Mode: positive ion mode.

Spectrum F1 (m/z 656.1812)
above 30% of base peak at m/z 207.0650 [C11H11O4+]	175.0388 [C10H7O3+]	119.0491 [C8H7O+]	147.0440 [C9H7O2+].
10-30% at m/z 70.0651	86.0963.
below 10% at m/z 181.0494 [C9H9O4+]	84.0807	91.0662	551.3279	173.1282	157.0394	276.1689	72.0807	120.0806	129.1020.
Assignment: Ion formula C28H34NO17+; adduct and structure open. Likely class: Organooxygen compounds. RT 4.5 min.

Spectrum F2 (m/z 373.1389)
above 30% of base peak at m/z 268.0963 [C16H14NO3+]	84.0807 [C5H10N+]	373.1382 [precursor]	331.1279 [C17H19N2O5+ (loss of C2H2O)]	240.1015 [C15H14NO2+].
10-30% at m/z 355.1281 [C19H19N2O5+ (loss of H2O)]	174.0544 [C10H8NO2+]	181.0493 [C9H9O4+]	187.0397 [C11H7O3+]	82.0649 [C5H8N+].
below 10% at m/z 86.0963 [C5H12N+]	130.0863 [C6H12NO2+]	128.0703 [C6H10NO2+]	159.0437 [C10H7O2+]	67.0541 [C5H7+]	270.1123 [C16H16NO3+]	202.0490 [C11H8NO3+]	204.0647 [C11H10NO3+].
Assignment: Ion formula probably C19H21N2O6+. RT 4.5 min.

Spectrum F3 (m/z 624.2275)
above 30% of base peak at m/z 137.0597 [C8H9O2+]	175.0752 [C11H11O2+]	70.0651	136.0757	85.0283 [C4H5O2+].
10-30% at m/z 127.0388 [C6H7O3+]	187.0750 [C12H11O2+]	86.0963	97.0285 [C5H5O2+]	69.0335 [C4H5O+]	109.0282 [C6H5O2+]	235.0947	81.0335 [C5H5O+]	87.0076 [C3H3O3+]	153.1026	145.0495 [C6H9O4+]	341.1375 [C20H21O5+]	159.0921.
Assignment: Ion formula C29H38NO14+; adduct and structure open. RT 4.6 min.

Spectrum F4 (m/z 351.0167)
above 30% of base peak at m/z 271.0596 [C15H11O5+ (loss of SO3)].
10-30% at m/z 351.0160 [precursor]	137.0233 [C7H5O3+]	225.0544 [C14H9O3+].
below 10% at m/z 215.0698 [C13H11O3+]	270.0518	253.0491 [C15H9O4+ (loss of H2O4S)]	197.0593 [C13H9O2+]	213.0546 [C13H9O3+]	84.0806.
Assignment: Ion C15H11O8S+, likely [M+H]+ of C15H10O8S; structure open. RT 4.6 min.

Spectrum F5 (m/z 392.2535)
above 30% of base peak at m/z 235.1324 [C14H19O3+]	135.1167 [C10H15+]	195.1378 [C12H19O2+]	253.1429 [C14H21O4+]	93.0698 [C7H9+]	86.0963 [C5H12N+]	217.1219 [C14H17O2+]	79.0541 [C6H7+]	121.0647 [C8H9O+]	107.0854 [C8H11+]	120.0807 [C8H10N+]	85.0283 [C4H5O2+].
10-30% at m/z 147.1167 [C11H15+]	81.0697 [C6H9+]	95.0854 [C7H11+]	125.0596 [C7H9O2+]	133.1011 [C10H13+]	189.1271 [C13H17O+].
Assignment: Ion C21H34N3O4+, likely [M+H]+ of C21H33N3O4; structure open. RT 4.6 min.

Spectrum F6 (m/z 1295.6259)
above 30% of base peak at m/z 85.0283 [C4H5O2+]	127.0389 [C6H7O3+]	205.0706 [C8H13O6+]	109.0283 [C6H5O2+]	97.0284 [C5H5O2+]	81.0334 [C5H5O+]	69.0334 [C4H5O+]	187.0600 [C8H11O5+]	439.3562 [C30H47O2+]	71.0491 [C4H7O+].
10-30% at m/z 141.0181 [C6H5O4+]	95.0854 [C7H11+]	421.3451 [C30H45O+]	457.3676 [C30H49O3+]	109.1012 [C8H13+]	107.0857 [C8H11+]	145.0493 [C6H9O4+]	119.0854 [C9H11+].
Assignment: Ion formula C61H99O29+; adduct and structure open. RT 4.7 min.

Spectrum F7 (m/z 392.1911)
above 30% of base peak at m/z 235.1324 [C14H19O3+]	253.1430 [C14H21O4+]	217.1220 [C14H17O2+]	93.0698 [C7H9+]	135.1167 [C10H15+]	195.1377 [C12H19O2+]	121.0646 [C8H9O+]	106.0651	120.0806	86.0963.
10-30% at m/z 147.1166 [C11H15+]	79.0542 [C6H7+]	81.0697 [C6H9+]	107.0854 [C8H11+]	95.0853 [C7H11+]	105.0699 [C8H9+]	109.0647 [C7H9O+]	175.1115 [C12H15O+].
Assignment: Ion formula C17H30NO9+; adduct and structure open. Likely class: Carboxylic acids and derivatives. RT 4.7 min.

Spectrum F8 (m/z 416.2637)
above 30% of base peak at m/z 416.2628 [precursor]	85.0283 [C4H5O2+].
10-30% at m/z 81.0698 [C6H9+]	93.0698 [C7H9+]	60.0809 [C3H10N+]	149.1322 [C11H17+]	195.1376 [C12H19O2+].
below 10% at m/z 159.1169 [C12H15+]	95.0854 [C7H11+]	107.0854 [C8H11+]	67.0543 [C5H7+]	79.0541 [C6H7+]	177.1276 [C12H17O+]	135.1168 [C10H15+]	133.1012 [C10H13+]	144.1019 [C7H14NO2+]	213.1484 [C12H21O3+]	69.0697 [C5H9+].
Assignment: Ion formula C21H38NO7+; adduct and structure open. Likely class: Fatty Acyls. RT 4.7 min.

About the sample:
Organism or sample type: Mus musculus
Mass spectrometer: Q Exactive
Preparation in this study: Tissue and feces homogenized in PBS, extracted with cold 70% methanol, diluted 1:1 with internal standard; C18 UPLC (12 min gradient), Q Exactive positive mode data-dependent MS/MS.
This injection: extract: 70% methanol; material: cecum
Study: BAAT knockout mouse metabolome
Tags: Mouse, bile acid, BAAT
Accession: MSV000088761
